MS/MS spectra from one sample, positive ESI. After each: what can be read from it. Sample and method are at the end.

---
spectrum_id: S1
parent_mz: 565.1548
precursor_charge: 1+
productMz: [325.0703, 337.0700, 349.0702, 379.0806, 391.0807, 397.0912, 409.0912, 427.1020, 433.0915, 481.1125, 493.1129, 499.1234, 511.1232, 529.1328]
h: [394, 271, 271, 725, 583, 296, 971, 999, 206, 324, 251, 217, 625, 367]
assignment: ["C18H13O6+", "C19H13O6+", null, null, null, "C21H17O8+", null, "C22H19O9+", "C24H17O8+", "C25H21O10+ (CH8O4 lost)", "C26H21O10+ (H8O4 lost)", "C25H23O11+ (CH6O3 lost)", "C26H23O11+ (3 H2O lost)", "C26H25O12+ (2 H2O lost)"]
-> Neutral formula C26H28O14 ([M+H]+); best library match Isoschaftoside, SMILES O=c1cc(-c2ccc(O)cc2)oc2c(C3OC(CO)C(O)C(O)C3O)c(O)c(C3OCC(O)C(O)C3O)c(O)c12. Retention time: 228 s.

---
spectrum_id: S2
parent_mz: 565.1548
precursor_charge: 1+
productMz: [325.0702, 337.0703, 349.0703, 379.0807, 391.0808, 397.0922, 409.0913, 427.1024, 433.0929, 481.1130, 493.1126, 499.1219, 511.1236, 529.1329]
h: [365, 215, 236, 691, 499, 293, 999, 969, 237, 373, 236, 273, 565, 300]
assignment: ["C18H13O6+", "C19H13O6+", null, null, null, "C21H17O8+", null, "C22H19O9+", "C24H17O8+", "C25H21O10+ (CH8O4 lost)", "C26H21O10+ (H8O4 lost)", "C25H23O11+ (CH6O3 lost)", "C26H23O11+ (3 H2O lost)", "C26H25O12+ (2 H2O lost)"]
-> Putatively Isoschaftoside (C26H28O14, [M+H]+): O=c1cc(-c2ccc(O)cc2)oc2c(C3OC(CO)C(O)C(O)C3O)c(O)c(C3OCC(O)C(O)C3O)c(O)c12 The isomer Schaftoside (O=c1cc(-c2ccc(O)cc2)oc2c(C3OCC(O)C(O)C3O)c(O)c(C3OC(CO)C(O)C(O)C3O)c(O)c12) fits about as well. Retention time: 229 s.

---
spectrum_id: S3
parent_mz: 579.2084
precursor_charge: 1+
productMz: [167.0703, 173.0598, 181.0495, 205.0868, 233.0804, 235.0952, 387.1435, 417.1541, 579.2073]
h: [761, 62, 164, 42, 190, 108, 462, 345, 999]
assignment: ["C9H11O3+", "C11H9O2+", "C9H9O4+", "C12H13O3+", "C13H13O4+", "C13H15O4+", "C21H23O7+", "C22H25O8+", "C28H35O13+ (precursor)"]
-> Composition C28H35O13+; not identified further. Confidence 1.00. Retention time: 248 s.
Candidates for C28H36O14 [M+H-H2O]+, with the chance of each: COc1cc(C2OCC3(OC4OC(CO)C(O)C(O)C4O)C(c4cc(OC)c(O)c(OC)c4)OCC23)cc(OC)c1O (15%) | not listed (85%)

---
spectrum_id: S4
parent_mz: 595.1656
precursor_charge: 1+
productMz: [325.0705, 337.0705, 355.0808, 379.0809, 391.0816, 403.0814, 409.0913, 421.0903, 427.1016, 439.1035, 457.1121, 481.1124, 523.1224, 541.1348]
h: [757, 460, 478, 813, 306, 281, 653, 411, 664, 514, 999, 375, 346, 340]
assignment: ["C18H13O6+", "C19H13O6+", "C19H15O7+", null, null, null, null, null, "C22H19O9+", null, "C23H21O10+", "C25H21O10+", "C27H23O11+ (H8O4 lost)", "C27H25O12+ (3 H2O lost)"]
-> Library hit: Vicenin 2; C27H30O15; [M+H]+; c1(-c2ccc(O)cc2)cc(=O)c2c(O)c(C3OC(CO)C(O)C(O)C3O)c(O)c(C3OC(CO)C(O)C(O)C3O)c2o1. Retention time: 226 s.

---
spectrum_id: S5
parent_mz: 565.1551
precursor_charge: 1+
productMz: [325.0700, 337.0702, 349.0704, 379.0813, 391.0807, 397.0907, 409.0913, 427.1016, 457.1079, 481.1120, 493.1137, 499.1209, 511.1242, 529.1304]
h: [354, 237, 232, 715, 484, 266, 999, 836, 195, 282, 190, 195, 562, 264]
assignment: ["C18H13O6+", "C19H13O6+", null, null, null, "C21H17O8+", null, "C22H19O9+", null, "C25H21O10+ (CH8O4 lost)", "C26H21O10+ (H8O4 lost)", "C25H23O11+ (CH6O3 lost)", "C26H23O11+ (3 H2O lost)", null]
-> Isoschaftoside, C26H28O14, [M+H]+, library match (level 2). SMILES O=c1cc(-c2ccc(O)cc2)oc2c(C3OC(CO)C(O)C(O)C3O)c(O)c(C3OCC(O)C(O)C3O)c(O)c12 Could also be Schaftoside (O=c1cc(-c2ccc(O)cc2)oc2c(C3OCC(O)C(O)C3O)c(O)c(C3OC(CO)C(O)C(O)C3O)c(O)c12). Retention time: 223 s.

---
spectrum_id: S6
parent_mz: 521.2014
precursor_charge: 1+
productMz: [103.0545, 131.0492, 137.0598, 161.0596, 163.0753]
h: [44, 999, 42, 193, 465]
assignment: ["C8H7+", "C9H7O+", "C8H9O2+", "C10H9O2+", "C10H11O2+"]
-> Composition C26H33O11+; not identified further. Confidence 1.00. Retention time: 228 s.

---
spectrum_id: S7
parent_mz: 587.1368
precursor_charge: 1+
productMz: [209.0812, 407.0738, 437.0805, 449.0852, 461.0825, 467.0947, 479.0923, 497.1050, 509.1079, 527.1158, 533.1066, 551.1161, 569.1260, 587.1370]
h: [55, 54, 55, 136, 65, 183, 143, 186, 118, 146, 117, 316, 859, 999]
assignment: [null, "C20H16NaO8+", null, null, null, null, "C23H20NaO10+", null, null, "C24H24NaO12+ (C2H4O2 lost)", null, null, "C26H26NaO13+ (H2O lost)", "C26H28NaO14+ (precursor)"]
-> C26H28O14, [M+Na]+: Schaftoside or an isomer (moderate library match). O=c1cc(-c2ccc(O)cc2)oc2c(C3OCC(O)C(O)C3O)c(O)c(C3OC(CO)C(O)C(O)C3O)c(O)c12 The isomer Isoschaftoside (O=c1cc(-c2ccc(O)cc2)oc2c(C3OC(CO)C(O)C(O)C3O)c(O)c(C3OCC(O)C(O)C3O)c(O)c12) fits about as well. Retention time: 242 s.

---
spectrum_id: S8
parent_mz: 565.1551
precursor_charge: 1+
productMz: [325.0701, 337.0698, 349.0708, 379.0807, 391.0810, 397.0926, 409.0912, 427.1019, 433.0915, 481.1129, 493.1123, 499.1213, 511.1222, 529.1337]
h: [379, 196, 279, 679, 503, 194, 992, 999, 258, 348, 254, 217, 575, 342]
assignment: ["C18H13O6+", "C19H13O6+", null, null, null, "C21H17O8+", null, "C22H19O9+", "C24H17O8+", "C25H21O10+ (CH8O4 lost)", "C26H21O10+ (H8O4 lost)", "C25H23O11+ (CH6O3 lost)", "C26H23O11+ (3 H2O lost)", "C26H25O12+ (2 H2O lost)"]
-> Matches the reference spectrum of Isoschaftoside. Formula C26H28O14, ion [M+H]+, structure O=c1cc(-c2ccc(O)cc2)oc2c(C3OC(CO)C(O)C(O)C3O)c(O)c(C3OCC(O)C(O)C3O)c(O)c12. Could also be Schaftoside (O=c1cc(-c2ccc(O)cc2)oc2c(C3OCC(O)C(O)C3O)c(O)c(C3OC(CO)C(O)C(O)C3O)c(O)c12). Retention time: 243 s.

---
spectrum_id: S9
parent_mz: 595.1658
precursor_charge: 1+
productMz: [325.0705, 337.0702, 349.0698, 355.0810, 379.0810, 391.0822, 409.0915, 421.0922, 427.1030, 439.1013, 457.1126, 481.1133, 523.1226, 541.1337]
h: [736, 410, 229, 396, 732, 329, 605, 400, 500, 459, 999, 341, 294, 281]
assignment: ["C18H13O6+", "C19H13O6+", null, "C19H15O7+", null, null, null, null, "C22H19O9+", null, "C23H21O10+", "C25H21O10+", "C27H23O11+ (H8O4 lost)", "C27H25O12+ (3 H2O lost)"]
-> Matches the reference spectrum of Vicenin 2. Formula C27H30O15, ion [M+H]+, structure O=c1cc(-c2ccc(O)cc2)oc2c(C3OC(CO)C(O)C(O)C3O)c(O)c(C3OC(CO)C(O)C(O)C3O)c(O)c12. Alternative with the same formula: 5,7-dihydroxy-3-(4-hydroxyphenyl)-6,8-bis[3,4,5-trihydroxy-6-(hydroxymethyl)oxan-2-yl]chromen-4-one (O=c1c(-c2ccc(O)cc2)coc2c(C3OC(CO)C(O)C(O)C3O)c(O)c(C3OC(CO)C(O)C(O)C3O)c(O)c12). Retention time: 229 s.

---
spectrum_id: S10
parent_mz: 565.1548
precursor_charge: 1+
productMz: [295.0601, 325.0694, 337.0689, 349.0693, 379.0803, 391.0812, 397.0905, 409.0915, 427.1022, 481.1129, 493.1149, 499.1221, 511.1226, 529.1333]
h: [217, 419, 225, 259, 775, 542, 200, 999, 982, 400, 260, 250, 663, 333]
assignment: ["C17H11O5+", "C18H13O6+", "C19H13O6+", null, null, null, "C21H17O8+", null, "C22H19O9+", "C25H21O10+ (CH8O4 lost)", "C26H21O10+ (H8O4 lost)", "C25H23O11+ (CH6O3 lost)", "C26H23O11+ (3 H2O lost)", "C26H25O12+ (2 H2O lost)"]
-> [M+H]+, C26H28O14, O=c1cc(-c2ccc(O)cc2)oc2c(C3OC(CO)C(O)C(O)C3O)c(O)c(C3OCC(O)C(O)C3O)c(O)c12, Isoschaftoside [level 2] The isomer Schaftoside (O=c1cc(-c2ccc(O)cc2)oc2c(C3OCC(O)C(O)C3O)c(O)c(C3OC(CO)C(O)C(O)C3O)c(O)c12) fits about as well. Retention time: 223 s.

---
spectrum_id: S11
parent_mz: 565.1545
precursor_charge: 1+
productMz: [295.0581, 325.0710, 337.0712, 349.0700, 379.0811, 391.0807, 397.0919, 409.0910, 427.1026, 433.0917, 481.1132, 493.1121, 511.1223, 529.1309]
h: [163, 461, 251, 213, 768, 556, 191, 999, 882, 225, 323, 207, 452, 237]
assignment: [null, "C18H13O6+", "C19H13O6+", null, null, null, "C21H17O8+", null, "C22H19O9+", "C24H17O8+", "C25H21O10+ (CH8O4 lost)", "C26H21O10+ (H8O4 lost)", "C26H23O11+ (3 H2O lost)", null]
-> [M+H]+ of Isoschaftoside (C26H28O14); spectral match. O=c1cc(-c2ccc(O)cc2)oc2c(C3OC(CO)C(O)C(O)C3O)c(O)c(C3OCC(O)C(O)C3O)c(O)c12 Alternative with the same formula: Schaftoside (O=c1cc(-c2ccc(O)cc2)oc2c(C3OCC(O)C(O)C3O)c(O)c(C3OC(CO)C(O)C(O)C3O)c(O)c12). Retention time: 235 s.

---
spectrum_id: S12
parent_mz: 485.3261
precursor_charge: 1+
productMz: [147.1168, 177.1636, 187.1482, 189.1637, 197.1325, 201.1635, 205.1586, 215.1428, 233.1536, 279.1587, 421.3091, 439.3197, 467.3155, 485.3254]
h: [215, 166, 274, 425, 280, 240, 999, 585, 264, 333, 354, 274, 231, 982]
assignment: ["C11H15+", "C13H21+", "C14H19+", "C14H21+", "C15H17+", "C15H21+", "C14H21O+", "C15H19O+", "C15H21O2+", "C16H23O4+", "C29H41O2+ (CH2O2 + H2O lost)", "C29H43O3+ (CH2O2 lost)", "C30H43O4+ (H2O lost)", "C30H45O5+ (precursor)"]
-> Composition C30H45O5+; not identified further. Class: Prenol lipids. Confidence 1.00. Retention time: 269 s.

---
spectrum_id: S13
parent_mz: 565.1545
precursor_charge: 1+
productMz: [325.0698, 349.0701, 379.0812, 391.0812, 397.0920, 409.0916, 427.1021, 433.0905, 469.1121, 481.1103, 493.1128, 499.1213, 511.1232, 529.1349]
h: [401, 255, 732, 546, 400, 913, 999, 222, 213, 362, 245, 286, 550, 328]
assignment: ["C18H13O6+", null, null, null, "C21H17O8+", null, "C22H19O9+", "C24H17O8+", "C24H21O10+ (C2H8O4 lost)", "C25H21O10+ (CH8O4 lost)", "C26H21O10+ (H8O4 lost)", "C25H23O11+ (CH6O3 lost)", "C26H23O11+ (3 H2O lost)", "C26H25O12+ (2 H2O lost)"]
-> [M+H]+ of Isoschaftoside (C26H28O14); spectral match. O=c1cc(-c2ccc(O)cc2)oc2c(C3OC(CO)C(O)C(O)C3O)c(O)c(C3OCC(O)C(O)C3O)c(O)c12. Retention time: 232 s.

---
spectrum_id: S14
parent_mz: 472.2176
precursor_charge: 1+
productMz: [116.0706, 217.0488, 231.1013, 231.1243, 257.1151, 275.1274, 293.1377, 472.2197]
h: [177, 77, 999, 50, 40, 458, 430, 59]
assignment: [null, "C12H9O4+", "C14H15O3+", null, null, "C16H19O4+", "C16H21O5+", "C22H34NO10+ (precursor)"]
-> C22H34NO10+; most likely C22H30O10 as [M+NH4]+. No structure assigned. Confidence 0.97. Retention time: 273 s.

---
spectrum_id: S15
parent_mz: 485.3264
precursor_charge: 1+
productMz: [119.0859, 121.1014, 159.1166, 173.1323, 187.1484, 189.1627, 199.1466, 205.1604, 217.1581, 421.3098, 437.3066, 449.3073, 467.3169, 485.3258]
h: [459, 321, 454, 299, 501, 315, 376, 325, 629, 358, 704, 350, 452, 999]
assignment: ["C9H11+", "C9H13+", "C12H15+", "C13H17+", "C14H19+", null, null, null, "C15H21O+", "C29H41O2+ (CH2O2 + H2O lost)", "C29H41O3+ (CH4O2 lost)", null, "C30H43O4+ (H2O lost)", "C30H45O5+ (precursor)"]
-> Composition C30H45O5+; not identified further. Confidence 0.99. Retention time: 260 s.
Candidates for C30H44O5 [M+H]+, with the chance of each: CC1(C(=O)O)CC(=O)C2(C)CCC3(C)C(=CCC4C5(C)CCC(=O)C(C)(CO)C5CCC43C)C2C1 (9%) | CC1CCC2(C(=O)O)CCC3(C)C(=CCC4C5(C)C(C=O)=CC(C)(CO)C5CCC43C)C2C1(C)O (4%) | C=C1C2C3=CCC4C5(C)CC(O)C(O)C(C)(CO)C5CCC4(C)C3(C)CCC23CCC1(C)OC3=O (3%) | not listed (84%)

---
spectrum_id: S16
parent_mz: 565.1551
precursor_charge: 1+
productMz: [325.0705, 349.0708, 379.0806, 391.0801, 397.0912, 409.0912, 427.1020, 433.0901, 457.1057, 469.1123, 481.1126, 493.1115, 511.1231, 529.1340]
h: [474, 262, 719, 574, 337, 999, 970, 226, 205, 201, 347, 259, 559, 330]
assignment: ["C18H13O6+", null, null, null, "C21H17O8+", null, "C22H19O9+", "C24H17O8+", null, "C24H21O10+ (C2H8O4 lost)", "C25H21O10+ (CH8O4 lost)", "C26H21O10+ (H8O4 lost)", "C26H23O11+ (3 H2O lost)", "C26H25O12+ (2 H2O lost)"]
-> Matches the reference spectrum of Isoschaftoside. Formula C26H28O14, ion [M+H]+, structure O=c1cc(-c2ccc(O)cc2)oc2c(C3OC(CO)C(O)C(O)C3O)c(O)c(C3OCC(O)C(O)C3O)c(O)c12. The spectrum does not separate it from Schaftoside (O=c1cc(-c2ccc(O)cc2)oc2c(C3OCC(O)C(O)C3O)c(O)c(C3OC(CO)C(O)C(O)C3O)c(O)c12). Retention time: 227 s.

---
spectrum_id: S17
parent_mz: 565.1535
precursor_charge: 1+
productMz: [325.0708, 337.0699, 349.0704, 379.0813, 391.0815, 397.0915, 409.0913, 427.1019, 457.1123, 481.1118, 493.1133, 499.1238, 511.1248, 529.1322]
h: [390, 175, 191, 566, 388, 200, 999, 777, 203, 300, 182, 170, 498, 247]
assignment: ["C18H13O6+", "C19H13O6+", null, null, null, "C21H17O8+", null, "C22H19O9+", "C23H21O10+", "C25H21O10+ (CH8O4 lost)", "C26H21O10+ (H8O4 lost)", "C25H23O11+ (CH6O3 lost)", "C26H23O11+ (3 H2O lost)", "C26H25O12+ (2 H2O lost)"]
-> C26H28O14, seen as [M+H]+. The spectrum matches Isoschaftoside, O=c1cc(-c2ccc(O)cc2)oc2c(C3OC(CO)C(O)C(O)C3O)c(O)c(C3OCC(O)C(O)C3O)c(O)c12 (MSI level 2). Ambiguous: Schaftoside (O=c1cc(-c2ccc(O)cc2)oc2c(C3OCC(O)C(O)C3O)c(O)c(C3OC(CO)C(O)C(O)C3O)c(O)c12) fits too. Retention time: 222 s.

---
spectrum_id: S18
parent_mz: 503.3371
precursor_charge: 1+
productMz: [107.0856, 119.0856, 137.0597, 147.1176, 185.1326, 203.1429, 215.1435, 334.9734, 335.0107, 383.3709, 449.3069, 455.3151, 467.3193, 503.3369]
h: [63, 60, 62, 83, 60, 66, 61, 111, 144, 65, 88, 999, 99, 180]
assignment: ["C8H11+", "C9H11+", "C8H9O2+", "C11H15+", "C14H17+", "C14H19O+", "C15H19O+", null, null, null, "C30H41O3+ (3 H2O lost)", "C29H43O4+ (CH4O2 lost)", null, "C30H47O6+ (precursor)"]
-> Composition C30H47O6+; not identified further. Confidence 0.90. Retention time: 261 s.

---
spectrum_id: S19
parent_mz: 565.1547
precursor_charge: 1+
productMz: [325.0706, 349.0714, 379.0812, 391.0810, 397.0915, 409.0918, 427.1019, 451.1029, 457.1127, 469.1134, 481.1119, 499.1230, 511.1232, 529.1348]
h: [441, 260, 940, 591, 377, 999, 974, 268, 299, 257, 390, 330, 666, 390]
assignment: ["C18H13O6+", null, null, null, "C21H17O8+", null, "C22H19O9+", "C24H19O9+", null, "C24H21O10+ (C2H8O4 lost)", "C25H21O10+ (CH8O4 lost)", "C25H23O11+ (CH6O3 lost)", "C26H23O11+ (3 H2O lost)", "C26H25O12+ (2 H2O lost)"]
-> [M+H]+, C26H28O14, O=c1cc(-c2ccc(O)cc2)oc2c(C3OC(CO)C(O)C(O)C3O)c(O)c(C3OCC(O)C(O)C3O)c(O)c12, Isoschaftoside [level 2] Could also be Schaftoside (O=c1cc(-c2ccc(O)cc2)oc2c(C3OCC(O)C(O)C3O)c(O)c(C3OC(CO)C(O)C(O)C3O)c(O)c12). Retention time: 230 s.

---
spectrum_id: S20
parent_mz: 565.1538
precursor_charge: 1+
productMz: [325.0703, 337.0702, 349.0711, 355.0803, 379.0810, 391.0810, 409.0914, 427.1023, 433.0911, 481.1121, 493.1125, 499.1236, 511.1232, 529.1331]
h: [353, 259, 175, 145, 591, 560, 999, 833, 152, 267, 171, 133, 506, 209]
assignment: ["C18H13O6+", "C19H13O6+", null, "C19H15O7+", null, null, null, "C22H19O9+", "C24H17O8+", "C25H21O10+ (CH8O4 lost)", "C26H21O10+ (H8O4 lost)", "C25H23O11+ (CH6O3 lost)", "C26H23O11+ (3 H2O lost)", "C26H25O12+ (2 H2O lost)"]
-> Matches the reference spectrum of Isoschaftoside. Formula C26H28O14, ion [M+H]+, structure O=c1cc(-c2ccc(O)cc2)oc2c(C3OC(CO)C(O)C(O)C3O)c(O)c(C3OCC(O)C(O)C3O)c(O)c12. Could also be Schaftoside (O=c1cc(-c2ccc(O)cc2)oc2c(C3OCC(O)C(O)C3O)c(O)c(C3OC(CO)C(O)C(O)C3O)c(O)c12). Retention time: 236 s.

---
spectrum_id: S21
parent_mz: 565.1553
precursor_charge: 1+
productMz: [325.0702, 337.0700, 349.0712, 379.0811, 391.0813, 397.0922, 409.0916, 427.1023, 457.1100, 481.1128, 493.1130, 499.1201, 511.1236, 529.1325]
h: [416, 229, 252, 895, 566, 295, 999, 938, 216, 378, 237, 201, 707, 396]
assignment: ["C18H13O6+", "C19H13O6+", null, null, null, "C21H17O8+", null, "C22H19O9+", null, "C25H21O10+ (CH8O4 lost)", "C26H21O10+ (H8O4 lost)", null, "C26H23O11+ (3 H2O lost)", "C26H25O12+ (2 H2O lost)"]
-> Putatively Isoschaftoside (C26H28O14, [M+H]+): O=c1cc(-c2ccc(O)cc2)oc2c(C3OC(CO)C(O)C(O)C3O)c(O)c(C3OCC(O)C(O)C3O)c(O)c12 The spectrum does not separate it from Schaftoside (O=c1cc(-c2ccc(O)cc2)oc2c(C3OCC(O)C(O)C3O)c(O)c(C3OC(CO)C(O)C(O)C3O)c(O)c12). Retention time: 225 s.

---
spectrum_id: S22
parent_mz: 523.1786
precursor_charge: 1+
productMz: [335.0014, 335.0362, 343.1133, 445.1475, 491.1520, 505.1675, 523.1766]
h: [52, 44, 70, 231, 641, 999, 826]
assignment: ["C12H8NaO10+", "C13H12NaO9+", "C17H20NaO6+", null, "C22H28NaO11+ (CH4O lost)", "C23H30NaO11+ (H2O lost)", "C23H32NaO12+ (precursor)"]
-> Composition C23H32NaO12+; not identified further. Confidence 0.93. Retention time: 272 s.

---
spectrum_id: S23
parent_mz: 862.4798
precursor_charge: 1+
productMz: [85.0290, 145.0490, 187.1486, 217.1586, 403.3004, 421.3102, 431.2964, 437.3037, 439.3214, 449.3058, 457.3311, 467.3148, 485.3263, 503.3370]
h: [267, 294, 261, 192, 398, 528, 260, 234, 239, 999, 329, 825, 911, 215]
assignment: ["C4H5O2+", "C6H9O4+", "C14H19+", "C15H21O+", "C29H39O+", "C29H41O2+", "C30H39O2+", "C29H41O3+", "C29H43O3+", "C30H41O3+", "C29H45O4+", "C30H43O4+", "C30H45O5+", "C30H47O6+"]
-> C42H72NO17+; most likely C42H68O17 as [M+NH4]+. No structure assigned. Confidence 0.97. Retention time: 253 s.
Candidates for C42H68O17 [M+NH4]+, with the chance of each: CC1(C)CCC2(C(=O)O)C(O)CC3(C)C(=CCC4C5(C)CC(O)C(OC6OC(CO)C(O)C(O)C6OC6OC(CO)C(O)C(O)C6O)C(CO)(CO)C5CCC43C)C2C1 (18%) | not listed (82%)

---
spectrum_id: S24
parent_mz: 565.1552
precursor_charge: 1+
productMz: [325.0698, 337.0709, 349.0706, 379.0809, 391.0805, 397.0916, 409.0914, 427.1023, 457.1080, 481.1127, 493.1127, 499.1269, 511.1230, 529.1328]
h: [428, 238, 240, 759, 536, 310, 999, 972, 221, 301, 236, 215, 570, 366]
assignment: ["C18H13O6+", "C19H13O6+", null, null, null, "C21H17O8+", null, "C22H19O9+", null, "C25H21O10+ (CH8O4 lost)", "C26H21O10+ (H8O4 lost)", null, "C26H23O11+ (3 H2O lost)", "C26H25O12+ (2 H2O lost)"]
-> Neutral formula C26H28O14 ([M+H]+); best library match Isoschaftoside, SMILES O=c1cc(-c2ccc(O)cc2)oc2c(C3OC(CO)C(O)C(O)C3O)c(O)c(C3OCC(O)C(O)C3O)c(O)c12. Alternative with the same formula: Schaftoside (O=c1cc(-c2ccc(O)cc2)oc2c(C3OCC(O)C(O)C3O)c(O)c(C3OC(CO)C(O)C(O)C3O)c(O)c12). Retention time: 224 s.

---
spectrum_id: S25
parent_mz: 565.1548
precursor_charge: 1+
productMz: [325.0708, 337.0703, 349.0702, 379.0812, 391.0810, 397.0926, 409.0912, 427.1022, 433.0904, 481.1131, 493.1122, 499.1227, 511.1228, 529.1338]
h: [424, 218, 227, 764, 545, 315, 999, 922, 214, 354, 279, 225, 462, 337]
assignment: ["C18H13O6+", "C19H13O6+", null, null, null, "C21H17O8+", null, "C22H19O9+", "C24H17O8+", "C25H21O10+ (CH8O4 lost)", "C26H21O10+ (H8O4 lost)", "C25H23O11+ (CH6O3 lost)", "C26H23O11+ (3 H2O lost)", "C26H25O12+ (2 H2O lost)"]
-> C26H28O14, seen as [M+H]+. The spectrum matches Isoschaftoside, O=c1cc(-c2ccc(O)cc2)oc2c(C3OC(CO)C(O)C(O)C3O)c(O)c(C3OCC(O)C(O)C3O)c(O)c12 (MSI level 2). The isomer Schaftoside (O=c1cc(-c2ccc(O)cc2)oc2c(C3OCC(O)C(O)C3O)c(O)c(C3OC(CO)C(O)C(O)C3O)c(O)c12) fits about as well. Retention time: 234 s.

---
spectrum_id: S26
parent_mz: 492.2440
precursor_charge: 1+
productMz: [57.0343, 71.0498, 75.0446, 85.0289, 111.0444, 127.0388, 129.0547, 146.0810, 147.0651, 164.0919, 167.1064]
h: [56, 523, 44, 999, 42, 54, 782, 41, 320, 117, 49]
assignment: ["C3H5O+", "C4H7O+", "C3H7O2+", "C4H5O2+", "C6H7O2+", "C6H7O3+", "C6H9O3+", null, "C6H11O4+", "C6H14NO4+", "C10H15O2+"]
-> C22H38NO11+; most likely C22H34O11 as [M+NH4]+. No structure assigned. Confidence 0.99. Retention time: 238 s.

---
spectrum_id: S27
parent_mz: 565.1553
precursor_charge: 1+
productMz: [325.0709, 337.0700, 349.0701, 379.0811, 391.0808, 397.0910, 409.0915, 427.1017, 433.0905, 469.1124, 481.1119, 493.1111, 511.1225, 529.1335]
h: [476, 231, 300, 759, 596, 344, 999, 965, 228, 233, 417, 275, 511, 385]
assignment: ["C18H13O6+", "C19H13O6+", null, null, null, "C21H17O8+", null, "C22H19O9+", "C24H17O8+", "C24H21O10+ (C2H8O4 lost)", "C25H21O10+ (CH8O4 lost)", "C26H21O10+ (H8O4 lost)", "C26H23O11+ (3 H2O lost)", "C26H25O12+ (2 H2O lost)"]
-> [M+H]+, C26H28O14, O=c1cc(-c2ccc(O)cc2)oc2c(C3OC(CO)C(O)C(O)C3O)c(O)c(C3OCC(O)C(O)C3O)c(O)c12, Isoschaftoside [level 2] The spectrum does not separate it from Schaftoside (O=c1cc(-c2ccc(O)cc2)oc2c(C3OCC(O)C(O)C3O)c(O)c(C3OC(CO)C(O)C(O)C3O)c(O)c12). Retention time: 226 s.

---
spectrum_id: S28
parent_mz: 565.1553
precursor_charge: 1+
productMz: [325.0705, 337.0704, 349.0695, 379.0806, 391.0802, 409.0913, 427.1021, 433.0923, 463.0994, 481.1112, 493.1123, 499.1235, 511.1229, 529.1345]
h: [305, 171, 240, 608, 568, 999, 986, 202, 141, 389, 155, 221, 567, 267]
assignment: ["C18H13O6+", "C19H13O6+", null, null, null, null, "C22H19O9+", "C24H17O8+", null, "C25H21O10+ (CH8O4 lost)", "C26H21O10+ (H8O4 lost)", "C25H23O11+ (CH6O3 lost)", "C26H23O11+ (3 H2O lost)", "C26H25O12+ (2 H2O lost)"]
-> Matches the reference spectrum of Isoschaftoside. Formula C26H28O14, ion [M+H]+, structure O=c1cc(-c2ccc(O)cc2)oc2c(C3OC(CO)C(O)C(O)C3O)c(O)c(C3OCC(O)C(O)C3O)c(O)c12. The isomer Schaftoside (O=c1cc(-c2ccc(O)cc2)oc2c(C3OCC(O)C(O)C3O)c(O)c(C3OC(CO)C(O)C(O)C3O)c(O)c12) fits about as well. Retention time: 242 s.

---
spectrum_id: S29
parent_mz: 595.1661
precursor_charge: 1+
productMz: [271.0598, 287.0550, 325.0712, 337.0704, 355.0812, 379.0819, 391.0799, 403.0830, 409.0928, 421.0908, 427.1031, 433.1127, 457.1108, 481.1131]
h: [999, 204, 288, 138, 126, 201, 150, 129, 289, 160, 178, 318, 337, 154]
assignment: ["C15H11O5+", "C15H11O6+", "C18H13O6+", "C19H13O6+", "C19H15O7+", null, null, null, null, null, "C22H19O9+", "C21H21O10+", "C23H21O10+", "C25H21O10+"]
-> Composition C27H31O15+; not identified further. Confidence 1.00. Retention time: 237 s.

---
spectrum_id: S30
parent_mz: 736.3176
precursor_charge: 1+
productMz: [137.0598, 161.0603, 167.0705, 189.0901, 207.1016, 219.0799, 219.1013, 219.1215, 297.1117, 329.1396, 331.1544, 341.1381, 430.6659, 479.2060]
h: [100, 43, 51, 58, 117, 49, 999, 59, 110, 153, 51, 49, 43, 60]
assignment: ["C8H9O2+", "C10H9O2+", "C9H11O3+", "C12H13O2+", "C12H15O3+", "C16H11O+", "C13H15O3+", "C10H19O5+", "C18H17O4+", "C19H21O5+", "C19H23O5+", "C20H21O5+", null, "C28H31O7+"]
-> C36H50NO15+; most likely C36H46O15 as [M+NH4]+. No structure assigned. Confidence 0.93. Retention time: 274 s.

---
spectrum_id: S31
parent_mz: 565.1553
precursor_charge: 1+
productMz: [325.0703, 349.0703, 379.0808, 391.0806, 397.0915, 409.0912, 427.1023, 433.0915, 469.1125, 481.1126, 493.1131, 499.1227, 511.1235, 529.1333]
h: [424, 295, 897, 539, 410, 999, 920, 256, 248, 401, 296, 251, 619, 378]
assignment: ["C18H13O6+", null, null, null, "C21H17O8+", null, "C22H19O9+", "C24H17O8+", "C24H21O10+ (C2H8O4 lost)", "C25H21O10+ (CH8O4 lost)", "C26H21O10+ (H8O4 lost)", "C25H23O11+ (CH6O3 lost)", "C26H23O11+ (3 H2O lost)", "C26H25O12+ (2 H2O lost)"]
-> C26H28O14, seen as [M+H]+. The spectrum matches Isoschaftoside, O=c1cc(-c2ccc(O)cc2)oc2c(C3OC(CO)C(O)C(O)C3O)c(O)c(C3OCC(O)C(O)C3O)c(O)c12 (MSI level 2). Could also be Schaftoside (O=c1cc(-c2ccc(O)cc2)oc2c(C3OCC(O)C(O)C3O)c(O)c(C3OC(CO)C(O)C(O)C3O)c(O)c12). Retention time: 241 s.

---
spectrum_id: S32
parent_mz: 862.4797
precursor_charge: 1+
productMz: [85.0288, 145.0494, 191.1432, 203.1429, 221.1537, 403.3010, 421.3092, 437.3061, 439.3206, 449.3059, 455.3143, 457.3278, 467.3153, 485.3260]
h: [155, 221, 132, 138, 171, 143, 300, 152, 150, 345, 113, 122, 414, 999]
assignment: ["C4H5O2+", "C6H9O4+", "C13H19O+", "C14H19O+", "C14H21O2+", "C29H39O+", "C29H41O2+", "C29H41O3+", "C29H43O3+", "C30H41O3+", "C29H43O4+", null, "C30H43O4+", "C30H45O5+"]
-> C42H72NO17+; most likely C42H68O17 as [M+NH4]+. No structure assigned. Confidence 0.97. Retention time: 252 s.
Candidates for C42H68O17 [M+NH4]+, with the chance of each: CC1(C)CCC2(C(=O)O)C(O)CC3(C)C(=CCC4C5(C)CC(O)C(OC6OC(CO)C(O)C(O)C6OC6OC(CO)C(O)C(O)C6O)C(CO)(CO)C5CCC43C)C2C1 (18%) | not listed (82%)

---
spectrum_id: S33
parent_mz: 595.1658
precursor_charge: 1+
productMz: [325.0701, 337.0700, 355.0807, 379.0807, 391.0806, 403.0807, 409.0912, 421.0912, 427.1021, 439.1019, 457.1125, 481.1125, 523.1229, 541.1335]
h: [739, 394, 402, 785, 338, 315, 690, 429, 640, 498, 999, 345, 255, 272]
assignment: ["C18H13O6+", "C19H13O6+", "C19H15O7+", null, null, null, null, null, "C22H19O9+", null, "C23H21O10+", "C25H21O10+", "C27H23O11+ (H8O4 lost)", "C27H25O12+ (3 H2O lost)"]
-> C27H30O15, seen as [M+H]+. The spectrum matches Vicenin 2, O=c1cc(-c2ccc(O)cc2)oc2c(C3OC(CO)C(O)C(O)C3O)c(O)c(C3OC(CO)C(O)C(O)C3O)c(O)c12 (MSI level 2). Retention time: 228 s.

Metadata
Sample origin: Satureja montana
Instrument: Orbitrap Fusion
Study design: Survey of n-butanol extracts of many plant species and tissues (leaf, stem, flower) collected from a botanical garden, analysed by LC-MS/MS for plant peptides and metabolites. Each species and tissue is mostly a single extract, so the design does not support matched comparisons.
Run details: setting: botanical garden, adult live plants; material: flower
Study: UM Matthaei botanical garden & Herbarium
